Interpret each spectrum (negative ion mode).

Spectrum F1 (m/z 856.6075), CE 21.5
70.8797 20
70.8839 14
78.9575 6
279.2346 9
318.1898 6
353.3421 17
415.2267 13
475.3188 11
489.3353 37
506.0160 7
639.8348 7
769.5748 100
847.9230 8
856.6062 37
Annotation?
C47H87NO10P-; most likely C47H88NO10P as [M-H]-. No structure assigned. It comes off at 19.3 min.
Peak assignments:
- 856.6062 precursor
- 769.5748 C44H82O8P-
- 489.3353 C26H50O6P-
- 475.3188 C25H48O6P-
- 415.2267 C28H31O3-
- 353.3421 C23H45O2-

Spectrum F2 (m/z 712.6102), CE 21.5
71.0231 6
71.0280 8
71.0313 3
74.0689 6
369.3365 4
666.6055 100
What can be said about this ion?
Composition C42H82NO7-; not identified further. It comes off at 19.4 min.
Peak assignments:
- 666.6055 C41H80NO5-
- 369.3365 C23H45O3-

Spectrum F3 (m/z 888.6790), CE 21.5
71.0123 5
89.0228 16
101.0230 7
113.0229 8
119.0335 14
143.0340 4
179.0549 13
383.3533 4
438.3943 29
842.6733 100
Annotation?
Composition C49H94NO12-; not identified further. It comes off at 19.1 min.
Peak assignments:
- 842.6733 C48H92NO10-
- 438.3943 C27H52NO3-
- 383.3533 C24H47O3-
- 143.0340 C6H7O4-

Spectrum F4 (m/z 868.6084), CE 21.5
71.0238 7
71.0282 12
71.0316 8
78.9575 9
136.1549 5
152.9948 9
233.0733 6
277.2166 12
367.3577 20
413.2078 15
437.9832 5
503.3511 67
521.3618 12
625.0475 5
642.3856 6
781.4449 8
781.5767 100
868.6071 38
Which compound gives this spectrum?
Lipid: PS 18:3_24:0 (C48H88NO10P, [M-H]-). It comes off at 19.3 min.
Peak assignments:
- 868.6071 precursor
- 781.5767 C45H82O8P-
- 521.3618 C27H54O7P-
- 503.3511 C27H52O6P-
- 367.3577 C24H47O2-
- 277.2166 C18H29O2-
- 152.9948 C3H6O5P-

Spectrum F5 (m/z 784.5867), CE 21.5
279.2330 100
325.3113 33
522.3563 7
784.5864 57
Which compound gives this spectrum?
[M-H]- of PE 18:2_21:0, C44H84NO8P (rule-based lipid annotation). It comes off at 19.3 min.
Peak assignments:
- 784.5864 precursor
- 522.3563 C26H53NO7P-
- 325.3113 C21H41O2-
- 279.2330 C18H31O2-

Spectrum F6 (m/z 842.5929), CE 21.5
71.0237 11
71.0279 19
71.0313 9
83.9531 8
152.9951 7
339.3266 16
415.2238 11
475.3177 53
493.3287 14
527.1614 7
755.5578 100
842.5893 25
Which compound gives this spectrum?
Composition C46H85NO10P-; not identified further. Class: Glycerophospholipids. It comes off at 19.1 min.
Peak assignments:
- 842.5893 precursor
- 755.5578 C43H80O8P-
- 493.3287 C25H50O7P-
- 339.3266 C22H43O2-
- 152.9951 C3H6O5P-

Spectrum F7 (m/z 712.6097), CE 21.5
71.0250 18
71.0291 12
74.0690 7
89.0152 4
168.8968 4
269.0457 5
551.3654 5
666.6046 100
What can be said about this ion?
Composition C42H82NO7-; not identified further. Class: Sphingolipids. It comes off at 19.0 min.
Peak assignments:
- 666.6046 C41H80NO5-

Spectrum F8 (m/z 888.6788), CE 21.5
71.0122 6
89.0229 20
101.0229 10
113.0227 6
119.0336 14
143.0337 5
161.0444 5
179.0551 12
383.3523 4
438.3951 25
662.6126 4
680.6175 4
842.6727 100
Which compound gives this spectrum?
Composition C49H94NO12-; not identified further. Class: Sphingolipids. It comes off at 19.5 min.
Peak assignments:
- 842.6727 C48H92NO10-
- 438.3951 C27H52NO3-
- 383.3523 C24H47O3-
- 179.0551 C6H11O6-

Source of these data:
Organism: Solanum lycopersicum
Acquired on: Thermo Q Exactive Plus Orbitrap
Preparation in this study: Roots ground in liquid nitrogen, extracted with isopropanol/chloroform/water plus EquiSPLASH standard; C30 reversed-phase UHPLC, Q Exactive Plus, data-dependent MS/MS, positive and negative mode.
Run details: extract: isopropanol/chloroform/methanol lipid extraction; material: roots; method: C30 reversed phase, negative mode; strain: Moneymaker; treatment: control (no waterlogging)
Project: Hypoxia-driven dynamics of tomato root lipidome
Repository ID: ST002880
